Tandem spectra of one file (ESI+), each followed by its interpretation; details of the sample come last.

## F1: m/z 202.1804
Vs (> 50 %): [174.1852 [C10H24NO+ loss of CO] 202.1801 [precursor]]
S (15–50 %): [57.0699 [C4H9+] 184.1695 [C11H22NO+ loss of H2O]]
M (4–15 %): [62.0600 [C2H8NO+] 71.0855 [C5H11+] 72.0443 [C3H6NO+] 156.1747 [C10H22N+ loss of CH2O2]]
W (≤ 4 %): [58.0651 86.0600]
-> Likely formula C11H23NO2 ([M+H]+, ion C11H24NO2+). Likely class: Carboxylic acids and derivatives. Confidence 0.99. Elutes at 747 s.
Candidates for C11H23NO2 [M+H]+, with the chance of each: CCCCCCCCN(C=O)CCO (in silico): 0.19 | other: 0.81

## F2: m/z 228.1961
Vs (> 50 %): [67.0541 [C5H7+] 81.0698 [C6H9+] 95.0854 [C7H11+] 175.1480 [C13H19+ loss of 2 H2O + NH3]]
S (15–50 %): [55.0542 [C4H7+] 69.0698 [C5H9+] 83.0854 [C6H11+] 109.1011 [C8H13+] 119.9751 133.1011 [C10H13+ loss of C3H13NO2] 148.0779 193.1586 [C13H21O+ loss of H2O + NH3]]
M (4–15 %): [57.0698 [C4H9+] 79.0541 [C6H7+] 85.0648 [C5H9O+] 91.0541 [C7H7+] 93.0698 [C7H9+] 97.0648 [C6H9O+] 97.1011 [C7H13+] 105.0698 [C8H9+] 118.9672 119.0854 [C9H11+] 121.1011 [C9H13+] 135.1166 [C10H15+ loss of C3H11NO2] 137.0959 147.1167 [C11H15+ loss of C2H11NO2] 148.0672 148.0725 148.0838 148.0892 148.0946 148.0999 151.1481 [C11H19+ loss of C2H7NO2] 163.9649 211.1693 [C13H23O2+ loss of NH3] 228.1956 [precursor]]
-> The ion is C13H26NO2+. Confidence 1.00. Elutes at 746 s.

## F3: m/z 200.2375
Vs (> 50 %): [200.2372 [precursor]]
S (15–50 %): [57.0698 [C4H9+]]
M (4–15 %): [71.0854 [C5H11+] 158.9605 176.9712]
W (≤ 4 %): [55.9778 56.0205 76.9328 85.1010 [C6H13+] 94.9435 97.0051 117.9594 126.1466 128.1250 135.9699 182.0628]
-> The ion is C13H30N+. Confidence 0.96. Elutes at 714 s.

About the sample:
Source: Escherichia coli
Instrument: Orbitrap Fusion Lumos
Preparation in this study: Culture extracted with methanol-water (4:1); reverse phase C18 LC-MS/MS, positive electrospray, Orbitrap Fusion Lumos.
Material: bacterial culture
Bile acid set: unconjugated (CD)
Method: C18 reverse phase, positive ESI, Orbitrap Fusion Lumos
Treatment: cholic acid and deoxycholic acid
Strain: BL21(DE3)
Genotype: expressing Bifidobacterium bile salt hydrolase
Extract: methanol-water (4:1)
Project: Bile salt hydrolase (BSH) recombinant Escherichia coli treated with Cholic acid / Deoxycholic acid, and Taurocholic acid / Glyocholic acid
Keywords: Escherichia coli BL21 (DE3), Cholic Acid, Deoxycholic Acid, Taurochloric acid, Glyococholic acid, Bile salt hydrolase
